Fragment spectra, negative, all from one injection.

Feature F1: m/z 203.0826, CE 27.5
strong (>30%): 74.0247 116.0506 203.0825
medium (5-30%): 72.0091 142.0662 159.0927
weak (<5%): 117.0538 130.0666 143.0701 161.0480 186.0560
[M-H]- of Tryptophan (C11H12N2O2); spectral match. NC(Cc1c[nH]c2ccccc12)C(=O)O. Belongs to Organoheterocyclic compounds > Indoles and derivatives. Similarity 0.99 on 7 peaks.
Peak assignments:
  72.0091: C2H2NO2-
  74.0247: C2H4NO2- glycinate
  116.0506: C8H6N- from *c1c[nH]c2ccccc12
  130.0666: C9H8N- from *Cc1c[nH]c2ccccc12
  142.0662: C10H8N- (loss of CH3NO2)
  159.0927: C10H11N2- (loss of CO2)
  186.0560: C11H8NO2- (loss of NH3)
  203.0825: precursor

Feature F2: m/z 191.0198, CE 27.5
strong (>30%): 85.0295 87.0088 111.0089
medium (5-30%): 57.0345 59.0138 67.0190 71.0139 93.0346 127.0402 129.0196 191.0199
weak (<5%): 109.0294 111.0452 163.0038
Tentative: Citric acid (C6H8O7, [M-H]-), C(C(=O)O)C(O)(CC(=O)O)C(=O)O, or a close isomer. Compound class: Organic acids and derivatives / Carboxylic acids and derivatives. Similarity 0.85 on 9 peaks.
Peak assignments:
  57.0345: C3H5O-
  59.0138: C2H3O2-
  67.0190: C4H3O-
  85.0295: C4H5O2-
  87.0088: C3H3O3-
  111.0089: C5H3O3- (loss of CH4O4)
  129.0196: C5H5O4- (loss of CH2O3)
  191.0199: precursor

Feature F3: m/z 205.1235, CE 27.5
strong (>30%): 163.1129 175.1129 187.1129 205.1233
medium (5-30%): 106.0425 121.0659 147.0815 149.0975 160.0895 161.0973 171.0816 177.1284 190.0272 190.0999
Likely formula C13H18O2 ([M-H]-, ion C13H17O2-). Confidence 0.99.
Possible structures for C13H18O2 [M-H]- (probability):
  CC1(C)CC(=O)C=C2C=C(CO)CCC21 (0.17)
  none of these (0.83)
Peak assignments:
  106.0425: C7H6O-•
  121.0659: C8H9O- (loss of C5H8O)
  147.0815: C10H11O- (loss of C3H6O)
  149.0975: C10H13O- (loss of C3H4O)
  160.0895: C11H12O-•
  161.0973: C11H13O- (loss of C2H4O)
  163.1129: C11H15O- (loss of C2H2O)
  171.0816: C12H11O- (loss of CH6O)
  175.1129: C12H15O- (loss of CH2O)
  177.1284: C12H17O- (loss of CO)
  187.1129: C13H15O- (loss of H2O)
  205.1233: precursor

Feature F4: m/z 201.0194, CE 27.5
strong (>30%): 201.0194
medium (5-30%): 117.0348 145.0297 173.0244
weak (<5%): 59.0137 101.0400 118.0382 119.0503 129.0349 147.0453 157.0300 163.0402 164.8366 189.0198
Likely formula C11H6O4 ([M-H]-, ion C11H5O4-). Class: Coumarins and derivatives. Confidence 0.99.
Possible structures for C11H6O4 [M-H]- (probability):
  Xanthotoxol, O=c1ccc2cc3ccoc3c(O)c2o1 (0.14)
  Bergaptol, O=c1ccc2c(O)c3ccoc3cc2o1 (0.07)
  Heratomol, O=c1ccc2cc(O)c3occc3c2o1 (0.05)
  6-hydroxyfuro[3,2-g]chromen-7-one, O=c1oc2cc3occc3cc2cc1O (in silico) (0.04)
  none of these (0.70)
Peak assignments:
  117.0348: C8H5O- (loss of C3O3)
  129.0349: C9H5O- (loss of C2O3)
  145.0297: C9H5O2- (loss of C2O2)
  201.0194: precursor

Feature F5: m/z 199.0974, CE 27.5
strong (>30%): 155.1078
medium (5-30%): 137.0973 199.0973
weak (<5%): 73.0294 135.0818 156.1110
Likely formula C10H16O4 ([M-H]-, ion C10H15O4-). Confidence 1.00.
Possible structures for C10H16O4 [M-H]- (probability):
  2,7-dimethyloct-4-enedioic acid, CC(CC=CCC(C)C(=O)O)C(=O)O (0.11)
  2,6R-Dimethyl-2E-octen-1,8-dioic acid, CC(=CCCC(C)CC(=O)O)C(=O)O (0.07)
  none of these (0.82)
Peak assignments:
  137.0973: C9H13O- (loss of CH2O3)
  155.1078: C9H15O2- (loss of CO2)
  199.0973: precursor

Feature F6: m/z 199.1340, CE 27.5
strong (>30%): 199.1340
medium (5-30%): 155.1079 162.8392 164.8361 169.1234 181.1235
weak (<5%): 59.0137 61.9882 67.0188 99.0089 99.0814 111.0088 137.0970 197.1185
Composition C11H19O3-; not identified further. Confidence 1.00.
Peak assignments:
  59.0137: C2H3O2-
  67.0188: C4H3O-
  99.0089: C4H3O3-
  99.0814: C6H11O-
  137.0970: C9H13O- (loss of C2H6O2)
  155.1079: C9H15O2- (loss of C2H4O)
  169.1234: C10H17O2- (loss of CH2O)
  181.1235: C11H17O2- (loss of H2O)
  199.1340: precursor

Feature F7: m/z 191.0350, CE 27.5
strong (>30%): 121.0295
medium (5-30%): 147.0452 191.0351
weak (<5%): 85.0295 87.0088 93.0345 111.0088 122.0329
Likely formula C10H8O4 ([M-H]-, ion C10H7O4-). Confidence 0.96.
Peak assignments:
  121.0295: C7H5O2- (loss of C3H2O2)
  147.0452: C9H7O2- (loss of CO2)
  191.0351: precursor

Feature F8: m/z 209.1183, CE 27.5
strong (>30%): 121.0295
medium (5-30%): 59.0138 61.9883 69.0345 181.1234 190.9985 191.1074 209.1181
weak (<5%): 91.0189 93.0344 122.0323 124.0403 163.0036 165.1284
Composition C12H17O3-; not identified further. Confidence 1.00.
Peak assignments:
  59.0138: C2H3O2-
  69.0345: C4H5O-
  121.0295: C7H5O2- (loss of C5H12O)
  165.1284: C11H17O- (loss of CO2)
  181.1234: C11H17O2- (loss of CO)
  191.1074: C12H15O2- (loss of H2O)
  209.1181: precursor

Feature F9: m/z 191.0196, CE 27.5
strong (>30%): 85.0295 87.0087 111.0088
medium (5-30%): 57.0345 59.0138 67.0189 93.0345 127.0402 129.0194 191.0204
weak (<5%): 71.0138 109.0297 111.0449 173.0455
Neutral formula C6H8O7 ([M-H]-); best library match Citric acid, SMILES O=C(O)CC(O)(CC(=O)O)C(=O)O. Belongs to Organic acids and derivatives > Carboxylic acids and derivatives. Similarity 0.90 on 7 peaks.
Peak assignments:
  57.0345: C3H5O-
  59.0138: C2H3O2- acetate or sugar cross-ring ion
  67.0189: C4H3O-
  85.0295: C4H5O2-
  87.0087: C3H3O3-
  111.0088: C5H3O3- (loss of CH4O4)
  129.0194: C5H5O4- (loss of CH2O3)
  191.0204: precursor

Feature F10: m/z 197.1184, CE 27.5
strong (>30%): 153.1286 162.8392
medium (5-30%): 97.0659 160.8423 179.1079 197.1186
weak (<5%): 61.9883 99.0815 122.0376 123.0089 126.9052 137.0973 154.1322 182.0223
Composition C11H17O3-; not identified further. Confidence 1.00.
Peak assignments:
  97.0659: C6H9O-
  99.0815: C6H11O- (loss of C5H6O2)
  153.1286: C10H17O- (loss of CO2)
  179.1079: C11H15O2- (loss of H2O)
  197.1186: precursor

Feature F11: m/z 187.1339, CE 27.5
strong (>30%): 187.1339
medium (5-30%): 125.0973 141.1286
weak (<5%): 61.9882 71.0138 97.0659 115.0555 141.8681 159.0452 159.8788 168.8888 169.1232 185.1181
Composition C10H19O3-; not identified further. Confidence 1.00.
Peak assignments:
  71.0138: C3H3O2-
  97.0659: C6H9O- (loss of C4H10O2)
  125.0973: C8H13O- (loss of C2H6O2)
  141.1286: C9H17O- (loss of CH2O2)
  169.1232: C10H17O2- (loss of H2O)
  187.1339: precursor

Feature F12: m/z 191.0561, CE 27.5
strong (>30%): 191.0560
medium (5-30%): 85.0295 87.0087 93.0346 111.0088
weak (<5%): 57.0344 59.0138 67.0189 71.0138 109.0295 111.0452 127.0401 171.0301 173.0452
[M-H]- of Quinic acid (C7H12O6); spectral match. O=C(O)C1(O)CC(O)C(O)C(O)C1. Belongs to Organic oxygen compounds > Organooxygen compounds.
Peak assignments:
  59.0138: C2H3O2- acetate or sugar cross-ring ion
  67.0189: C4H3O-
  71.0138: C3H3O2-
  85.0295: C4H5O2-
  87.0087: C3H3O3-
  93.0346: C6H5O- (loss of CH6O5)
  109.0295: C6H5O2- (loss of CH6O4)
  111.0452: C6H7O2- (loss of CH4O4)
  127.0401: C6H7O3- (loss of CH2O2 + H2O)
  173.0452: C7H9O5- (loss of H2O)
  191.0560: precursor

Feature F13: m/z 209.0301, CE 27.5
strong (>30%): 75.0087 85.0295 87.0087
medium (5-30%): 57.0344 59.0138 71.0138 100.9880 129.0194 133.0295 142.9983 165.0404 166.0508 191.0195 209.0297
Likely formula C6H10O8 ([M-H]-, ion C6H9O8-). Confidence 0.98.
Possible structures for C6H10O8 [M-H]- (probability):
  Mucic acid, O=C(O)C(O)C(O)C(O)C(O)C(=O)O (0.13)
  3-(hydroperoxymethyl)-2,3-dihydroxypentanedioic acid, O=C(O)CC(O)(COO)C(O)C(=O)O (0.04)
  none of these (0.83)
Peak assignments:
  57.0344: C3H5O-
  59.0138: C2H3O2-
  71.0138: C3H3O2-
  75.0087: C2H3O3-
  85.0295: C4H5O2-
  87.0087: C3H3O3-
  100.9880: C3HO4-
  129.0194: C5H5O4- (loss of CH4O4)
  142.9983: C5H3O5- (loss of CH6O3)
  165.0404: C5H9O6- (loss of CO2)
  191.0195: C6H7O7- (loss of H2O)
  209.0297: precursor

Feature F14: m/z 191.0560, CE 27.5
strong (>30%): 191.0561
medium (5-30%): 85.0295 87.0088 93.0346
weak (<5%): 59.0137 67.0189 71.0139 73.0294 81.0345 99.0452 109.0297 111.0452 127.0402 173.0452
C7H12O6, seen as [M-H]-. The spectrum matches Quinic acid, O=C(O)C1(O)CC(O)C(O)C(O)C1 (MSI level 2). Compound class: Organooxygen compounds.
Peak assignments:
  59.0137: C2H3O2- acetate or sugar cross-ring ion
  67.0189: C4H3O-
  71.0139: C3H3O2-
  73.0294: C3H5O2-
  81.0345: C5H5O-
  85.0295: C4H5O2-
  87.0088: C3H3O3-
  93.0346: C6H5O- (loss of CH6O5)
  99.0452: C5H7O2- (loss of C2H4O4)
  109.0297: C6H5O2- (loss of CH6O4)
  111.0452: C6H7O2- (loss of CH4O4)
  127.0402: C6H7O3- (loss of CH2O2 + H2O)
  173.0452: C7H9O5- (loss of H2O)
  191.0561: precursor

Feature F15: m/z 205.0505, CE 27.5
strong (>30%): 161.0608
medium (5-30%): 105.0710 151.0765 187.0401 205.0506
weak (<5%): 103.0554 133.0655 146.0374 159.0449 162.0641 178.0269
Composition C11H9O4-; not identified further. Class: Benzofurans. Confidence 0.99.
Peak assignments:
  105.0710: C8H9- (loss of C3O4)
  161.0608: C10H9O2- (loss of CO2)
  187.0401: C11H7O3- (loss of H2O)
  205.0506: precursor

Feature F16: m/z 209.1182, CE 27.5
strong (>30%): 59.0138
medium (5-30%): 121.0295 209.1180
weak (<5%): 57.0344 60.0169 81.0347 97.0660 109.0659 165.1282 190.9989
[M-H]-, C12H18O3, C(C=CCC)C1C(=O)CCC1CC(=O)O, Jasmonic acid [level 2]. (Fatty Acyls). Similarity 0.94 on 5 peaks.
Peak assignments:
  57.0344: C3H5O-
  59.0138: C2H3O2- acetate or sugar cross-ring ion
  97.0660: C6H9O-
  109.0659: C7H9O-
  165.1282: C11H17O- (loss of CO2)
  209.1180: precursor

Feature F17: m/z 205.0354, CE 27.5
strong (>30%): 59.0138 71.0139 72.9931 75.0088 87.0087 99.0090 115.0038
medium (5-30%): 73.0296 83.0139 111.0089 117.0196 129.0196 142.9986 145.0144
Composition C7H9O7-; not identified further. Confidence 1.00.
Peak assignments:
  59.0138: C2H3O2-
  71.0139: C3H3O2-
  72.9931: C2HO3-
  73.0296: C3H5O2-
  75.0088: C2H3O3-
  83.0139: C4H3O2-
  87.0087: C3H3O3-
  99.0090: C4H3O3-
  111.0089: C5H3O3- (loss of C2H6O4)
  115.0038: C4H3O4- (loss of C3H6O3)
  117.0196: C4H5O4- (loss of C3H4O3)
  129.0196: C5H5O4- (loss of C2H4O3)
  142.9986: C5H3O5- (loss of C2H6O2)
  145.0144: C5H5O5- (loss of C2H4O2)

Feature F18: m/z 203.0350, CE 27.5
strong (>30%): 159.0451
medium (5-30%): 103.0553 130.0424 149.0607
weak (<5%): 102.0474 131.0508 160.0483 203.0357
Likely formula C11H8O4 ([M-H]-, ion C11H7O4-). Confidence 1.00.
Possible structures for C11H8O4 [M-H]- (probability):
  3,5-dihydroxynaphthalene-2-carboxylic acid, O=C(O)c1cc2cccc(O)c2cc1O (0.22)
  5-(furan-2-yl)-2-hydroxybenzoic acid, O=C(O)c1cc(-c2ccco2)ccc1O (0.05)
  3-(furan-2-yl)-2-hydroxybenzoic acid, O=C(O)c1cccc(-c2ccco2)c1O (0.04)
  none of these (0.69)
Peak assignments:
  103.0553: C8H7- (loss of C3O4)
  130.0424: C9H6O-•
  159.0451: C10H7O2- (loss of CO2)
  203.0357: precursor

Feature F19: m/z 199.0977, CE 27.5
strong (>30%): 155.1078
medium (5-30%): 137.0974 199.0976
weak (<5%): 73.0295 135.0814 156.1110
Likely formula C10H16O4 ([M-H]-, ion C10H15O4-). Confidence 1.00.
Possible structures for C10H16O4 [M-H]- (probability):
  2,7-dimethyloct-4-enedioic acid, CC(CC=CCC(C)C(=O)O)C(=O)O (0.11)
  2,6R-Dimethyl-2E-octen-1,8-dioic acid, CC(=CCCC(C)CC(=O)O)C(=O)O (0.07)
  none of these (0.82)
Peak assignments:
  137.0974: C9H13O- (loss of CH2O3)
  155.1078: C9H15O2- (loss of CO2)
  199.0976: precursor

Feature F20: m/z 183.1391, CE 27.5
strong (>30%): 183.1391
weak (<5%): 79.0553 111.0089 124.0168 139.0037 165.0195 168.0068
Likely formula C11H20O2 ([M-H]-, ion C11H19O2-). Confidence 0.94.
Peak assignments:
  79.0553: C6H7-
  183.1391: precursor

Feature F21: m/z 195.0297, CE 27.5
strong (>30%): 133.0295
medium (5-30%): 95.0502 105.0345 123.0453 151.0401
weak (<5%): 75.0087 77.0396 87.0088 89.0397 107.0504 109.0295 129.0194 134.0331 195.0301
Likely formula C9H8O5 ([M-H]-, ion C9H7O5-). Confidence 0.99.
Possible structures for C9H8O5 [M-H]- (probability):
  3-(4,6-dihydroxy-3-oxocyclohexa-1,4-dien-1-yl)acrylic acid, O=C(O)C=CC1=CC(=O)C(O)=CC1O (0.19)
  none of these (0.81)
Peak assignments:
  75.0087: C2H3O3-
  77.0396: C6H5-
  95.0502: C6H7O- (loss of C3O4)
  105.0345: C7H5O- (loss of C2H2O4)
  123.0453: C7H7O2- (loss of C2O3)
  133.0295: C8H5O2- (loss of CH2O3)
  151.0401: C8H7O3- (loss of CO2)
  195.0301: precursor

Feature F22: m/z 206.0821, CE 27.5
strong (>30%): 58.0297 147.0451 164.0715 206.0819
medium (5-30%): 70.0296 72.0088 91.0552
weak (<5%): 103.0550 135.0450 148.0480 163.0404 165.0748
Putatively N-acetylphenylalanine (C11H13NO3, [M-H]-): CC(=O)NC(Cc1ccccc1)C(=O)O. Compound class: Organic acids and derivatives > Carboxylic acids and derivatives. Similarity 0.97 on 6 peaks.
Peak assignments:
  58.0297: C2H4NO-
  70.0296: C3H4NO-
  72.0088: C2H2NO2-
  91.0552: C7H7- from *Cc1ccccc1
  147.0451: C9H7O2- from *C(Cc1ccccc1)C(=O)O
  164.0715: C9H10NO2- (loss of C2H2O)
  206.0819: precursor

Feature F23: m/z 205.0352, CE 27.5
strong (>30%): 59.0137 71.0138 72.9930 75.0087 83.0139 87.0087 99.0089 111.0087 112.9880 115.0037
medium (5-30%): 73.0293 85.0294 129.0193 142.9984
Composition C7H9O7-; not identified further. Confidence 1.00.
Peak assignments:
  59.0137: C2H3O2-
  71.0138: C3H3O2-
  72.9930: C2HO3-
  73.0293: C3H5O2-
  75.0087: C2H3O3-
  83.0139: C4H3O2-
  85.0294: C4H5O2-
  87.0087: C3H3O3-
  99.0089: C4H3O3-
  111.0087: C5H3O3- (loss of C2H6O4)
  112.9880: C4HO4- (loss of C3H8O3)
  115.0037: C4H3O4- (loss of C3H6O3)
  129.0193: C5H5O4- (loss of C2H4O3)
  142.9984: C5H3O5- (loss of C2H6O2)

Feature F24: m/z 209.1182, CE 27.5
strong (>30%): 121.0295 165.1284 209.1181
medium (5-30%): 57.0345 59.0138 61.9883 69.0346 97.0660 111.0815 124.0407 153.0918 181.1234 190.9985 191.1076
Composition C12H17O3-; not identified further. Confidence 1.00.
Peak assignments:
  57.0345: C3H5O-
  59.0138: C2H3O2-
  69.0346: C4H5O-
  97.0660: C6H9O-
  111.0815: C7H11O- (loss of C5H6O2)
  121.0295: C7H5O2- (loss of C5H12O)
  153.0918: C9H13O2- (loss of C3H4O)
  165.1284: C11H17O- (loss of CO2)
  181.1234: C11H17O2- (loss of CO)
  191.1076: C12H15O2- (loss of H2O)
  209.1181: precursor

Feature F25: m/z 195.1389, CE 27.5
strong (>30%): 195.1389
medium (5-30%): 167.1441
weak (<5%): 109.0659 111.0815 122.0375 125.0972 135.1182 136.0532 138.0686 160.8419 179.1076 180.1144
Composition C12H19O2-; not identified further. Confidence 0.99.
Peak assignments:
  109.0659: C7H9O- (loss of C5H10O)
  111.0815: C7H11O- (loss of C5H8O)
  125.0972: C8H13O- (loss of C4H6O)
  135.1182: C10H15- (loss of C2H4O2)
  138.0686: C8H10O2-•
  167.1441: C11H19O- (loss of CO)
  179.1076: C11H15O2- (loss of CH4)
  195.1389: precursor

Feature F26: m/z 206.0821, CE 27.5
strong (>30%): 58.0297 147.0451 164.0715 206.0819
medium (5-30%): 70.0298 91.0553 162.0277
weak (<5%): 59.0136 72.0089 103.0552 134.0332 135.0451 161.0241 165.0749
C11H13NO3, seen as [M-H]-. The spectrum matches N-acetylphenylalanine, CC(=O)NC(Cc1ccccc1)C(=O)O (MSI level 2). Compound class: Organic acids and derivatives / Carboxylic acids and derivatives. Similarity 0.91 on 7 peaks.
Peak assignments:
  58.0297: C2H4NO-
  70.0298: C3H4NO-
  72.0089: C2H2NO2-
  91.0553: C7H7- from *Cc1ccccc1
  147.0451: C9H7O2- from *C(Cc1ccccc1)C(=O)O
  164.0715: C9H10NO2- (loss of C2H2O)
  206.0819: precursor

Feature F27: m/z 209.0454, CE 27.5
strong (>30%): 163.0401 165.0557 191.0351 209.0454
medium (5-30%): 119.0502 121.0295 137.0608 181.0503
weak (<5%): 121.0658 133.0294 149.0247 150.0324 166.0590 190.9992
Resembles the [M-H]- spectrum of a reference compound (O=C(O)CCc1ccc(O)cc1O, m/z 181.0506); the precursor differs by +CO. So [M-H]- of C10H10O5. The scaffold is a hypothesis. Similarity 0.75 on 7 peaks.
Peak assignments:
  121.0295: C7H5O2- (loss of C3H4O3)
  121.0658: C8H9O- (loss of C2O4)
  137.0608: C8H9O2- (loss of C2O3)
  149.0247: C8H5O3- (loss of C2H4O2)
  163.0401: C9H7O3- (loss of CH2O2)
  165.0557: C9H9O3- (loss of CO2)
  181.0503: C9H9O4- (loss of CO)
  191.0351: C10H7O4- (loss of H2O)
  209.0454: precursor

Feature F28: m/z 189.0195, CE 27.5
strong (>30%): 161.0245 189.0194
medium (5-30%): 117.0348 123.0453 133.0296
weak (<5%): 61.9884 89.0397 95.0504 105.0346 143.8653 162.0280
Likely formula C10H6O4 ([M-H]-, ion C10H5O4-). Confidence 0.98.
Possible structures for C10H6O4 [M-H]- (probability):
  Ayapin, O=c1ccc2cc3c(cc2o1)OCO3 (0.14)
  5,8-Dihydroxy-1,4-naphthoquinone, O=C1C=CC(=O)c2c(O)ccc(O)c21 (0.06)
  7-hydroxy-1-oxo-1H-isochromene-3-carbaldehyde, O=Cc1cc2ccc(O)cc2c(=O)o1 (0.05)
  6H-cyclopenta[g][1,3]benzodioxole-7,8-dione, O=C1Cc2ccc3c(c2C1=O)OCO3 (0.05)
  5,8-dihydroxynaphthalene-1,2-dione, O=C1C=Cc2c(O)ccc(O)c2C1=O (0.03)
  none of these (0.67)
Peak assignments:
  117.0348: C8H5O- (loss of C2O3)
  133.0296: C8H5O2- (loss of C2O2)
  161.0245: C9H5O3- (loss of CO)
  189.0194: precursor

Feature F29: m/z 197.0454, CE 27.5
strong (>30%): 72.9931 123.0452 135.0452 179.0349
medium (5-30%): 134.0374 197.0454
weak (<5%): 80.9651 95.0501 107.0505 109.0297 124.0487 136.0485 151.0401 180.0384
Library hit: Salvianic acid A; C9H10O5; [M-H]-; O=C(O)C(O)Cc1ccc(O)c(O)c1. Class: Phenylpropanoids and polyketides / Phenylpropanoic acids. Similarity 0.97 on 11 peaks.
Peak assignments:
  72.9931: C2HO3-
  107.0505: C7H7O- (loss of C2H2O4)
  109.0297: C6H5O2- from *c1ccc(O)c(O)c1
  123.0452: C7H7O2- from *Cc1ccc(O)c(O)c1
  135.0452: C8H7O2- (loss of CH2O3)
  151.0401: C8H7O3- (loss of CH2O2)
  179.0349: C9H7O4- (loss of H2O)
  197.0454: precursor

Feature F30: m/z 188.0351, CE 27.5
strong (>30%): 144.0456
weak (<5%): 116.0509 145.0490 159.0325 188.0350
Likely formula C10H7NO3 ([M-H]-, ion C10H6NO3-). Confidence 0.97.
Possible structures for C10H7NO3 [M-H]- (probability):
  Kynurenic acid, O=C(O)c1cc(=O)c2ccccc2[nH]1 (0.13)
  4-oxo-1H-quinoline-5-carboxylic acid, O=C(O)c1cccc2[nH]ccc(=O)c12 (0.06)
  4-oxo-1H-quinoline-3-carboxylic acid, O=C(O)c1cnc2ccccc2c1O (0.06)
  O=C(O)c1ccc(O)c2ncccc12 (0.05)
  none of these (0.70)
Peak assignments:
  144.0456: C9H6NO- (loss of CO2)
  188.0350: precursor

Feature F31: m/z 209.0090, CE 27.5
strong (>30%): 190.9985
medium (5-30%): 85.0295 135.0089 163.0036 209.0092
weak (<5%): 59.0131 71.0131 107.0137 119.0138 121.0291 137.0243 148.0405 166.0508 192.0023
Composition C9H5O6-; not identified further. Confidence 0.98.

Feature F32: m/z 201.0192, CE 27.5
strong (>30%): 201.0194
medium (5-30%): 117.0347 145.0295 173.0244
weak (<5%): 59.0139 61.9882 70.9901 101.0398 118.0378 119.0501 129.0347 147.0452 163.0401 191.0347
Likely formula C11H6O4 ([M-H]-, ion C11H5O4-). Class: Coumarins and derivatives. Confidence 0.99.
Possible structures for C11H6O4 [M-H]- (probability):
  Xanthotoxol, O=c1ccc2cc3ccoc3c(O)c2o1 (0.14)
  Bergaptol, O=c1ccc2c(O)c3ccoc3cc2o1 (0.07)
  Heratomol, O=c1ccc2cc(O)c3occc3c2o1 (0.05)
  6-hydroxyfuro[3,2-g]chromen-7-one, O=c1oc2cc3occc3cc2cc1O (in silico) (0.04)
  none of these (0.70)
Peak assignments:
  101.0398: C8H5- (loss of C3O4)
  117.0347: C8H5O- (loss of C3O3)
  129.0347: C9H5O- (loss of C2O3)
  145.0295: C9H5O2- (loss of C2O2)
  201.0194: precursor

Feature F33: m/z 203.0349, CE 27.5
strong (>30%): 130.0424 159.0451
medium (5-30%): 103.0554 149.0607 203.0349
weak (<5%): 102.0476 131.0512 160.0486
Likely formula C11H8O4 ([M-H]-, ion C11H7O4-). Confidence 1.00.
Possible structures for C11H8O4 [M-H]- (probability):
  3,5-dihydroxynaphthalene-2-carboxylic acid, O=C(O)c1cc2cccc(O)c2cc1O (0.22)
  5-(furan-2-yl)-2-hydroxybenzoic acid, O=C(O)c1cc(-c2ccco2)ccc1O (0.05)
  3-(furan-2-yl)-2-hydroxybenzoic acid, O=C(O)c1cccc(-c2ccco2)c1O (0.04)
  none of these (0.69)
Peak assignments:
  103.0554: C8H7- (loss of C3O4)
  130.0424: C9H6O-•
  159.0451: C10H7O2- (loss of CO2)
  203.0349: precursor

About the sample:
Source given for the study: Ficus carica
Acquired on: Q Exactive
Dataset: Reference metabolome of Ficus carica, several tissues, redundant spectra removed
